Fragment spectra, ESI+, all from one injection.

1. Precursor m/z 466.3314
69.070 999 <C5H9+>
74.097 626 <C4H12N+>
95.086 565 <C7H11+>
81.070 510 <C6H9+>
406.310 488
109.101 487 <C8H13+>
107.086 446 <C8H11+>
83.086 422 <C6H11+>
121.101 376
133.101 361
57.071 355 <C4H9+>
93.070 352 <C7H9+>
119.086 296 <C9H11+>
135.117 290
Best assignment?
The ion is C30H44NO3+. Another ion of the same compound would help confirm this. (p = 0.96). Elutes at 569 s.

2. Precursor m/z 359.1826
123.080 999 <C8H11O+>
135.117 403
109.065 376 <C7H9O+>
359.182 280 <C19H28NaO5+ (precursor)>
107.086 192 <C8H11+>
97.065 160 <C6H9O+>
93.070 145 <C7H9+>
95.086 122 <C7H11+>
81.070 118 <C6H9+>
124.084 94
227.179 85 <C17H23+>
121.101 80
121.065 68 <C8H9O+>
109.101 60 <C8H13+>
What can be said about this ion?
The ion is C19H28NaO5+. Another ion of the same compound would help confirm this. (p = 0.92). Elutes at 564 s.

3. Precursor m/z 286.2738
69.070 999 <C5H9+>
83.086 867 <C6H11+>
97.102 733 <C7H13+>
57.071 666 <C4H9+>
95.086 614 <C7H11+>
81.070 595 <C6H9+>
151.075 546
109.101 419 <C8H13+>
71.086 413 <C5H11+>
121.101 404
135.117 370
55.055 353 <C4H7+>
107.086 345 <C8H11+>
268.263 334 <C17H34NO+ (H2O lost)>
What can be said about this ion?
The ion is C17H36NO2+. (p = 1.00). Elutes at 577 s.

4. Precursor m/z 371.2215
187.112 999 <C13H15O+>
88.076 223
188.115 155
74.097 91
106.086 53
310.281 53
89.079 52
199.112 44 <C14H15O+>
70.066 40
269.190 39
57.071 25
95.086 24
69.070 20
81.070 20
Identity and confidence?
The ion is C23H31O4+. (p = 0.99). Elutes at 567 s.

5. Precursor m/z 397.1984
185.096 999 <C13H13O+>
147.080 934
95.086 890 <C7H11+>
81.070 800 <C6H9+>
187.112 758 <C13H15O+>
109.101 631 <C8H13+>
135.117 623
69.070 609 <C5H9+>
107.086 596 <C8H11+>
121.101 590
83.086 570 <C6H11+>
93.070 533 <C7H9+>
161.096 526 <C11H13O+>
57.071 521 <C4H9+>
Identity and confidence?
Likely formula C22H30O5 ([M+Na]+, ion C22H30NaO5+). (p = 0.95). Elutes at 568 s.

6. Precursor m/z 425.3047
69.070 999 <C5H9+>
83.086 293 <C6H11+>
173.096 274 <C12H13O+>
81.070 257 <C6H9+>
95.086 255 <C7H11+>
57.071 224 <C4H9+>
187.112 214 <C13H15O+>
107.086 210 <C8H11+>
109.102 194 <C8H13+>
407.295 190 <C28H39O2+ (H2O lost)>
191.107 184 <C12H15O2+>
121.101 178
93.070 167 <C7H9+>
409.311 148
Identity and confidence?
The ion is C28H41O3+. (p = 1.00). Elutes at 566 s.

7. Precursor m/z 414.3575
132.102 999 <C6H14NO2+>
203.106 792
309.278 431 <C20H37O2+>
414.358 177 <C24H48NO4+ (precursor)>
70.066 147 <C4H8N+>
299.200 145
114.092 140 <C6H12NO+>
69.071 124 <C5H9+>
88.076 123 <C4H10NO+>
95.086 122 <C7H11+>
310.282 106
81.070 102 <C6H9+>
83.086 87 <C6H11+>
161.096 87 <C11H13O+>
Which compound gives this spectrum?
The ion is C24H48NO4+. (p = 0.98). Elutes at 565 s.

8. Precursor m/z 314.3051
58.066 999 <C3H8N+>
76.076 197 <C3H10NO+>
187.112 182
269.189 63
147.080 57
297.278 51
57.071 46 <C4H9+>
149.096 43
95.086 42 <C7H11+>
271.205 39
109.101 37
59.069 37
71.086 36
69.070 33
Best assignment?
Likely formula C19H39NO2 ([M+H]+, ion C19H40NO2+). (p = 0.95). Elutes at 573 s.

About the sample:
Source given for the study: environmental samples
Instrument: Q Exactive HF
Preparation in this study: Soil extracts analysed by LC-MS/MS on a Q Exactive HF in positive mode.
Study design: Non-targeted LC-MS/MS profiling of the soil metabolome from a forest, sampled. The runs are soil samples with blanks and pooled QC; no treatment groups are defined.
Setting: forest
Method: positive mode LC-MS/MS, Q Exactive HF
Material: forest soil
Data set: Tuebingen Forest Soil Meta-Metabolome
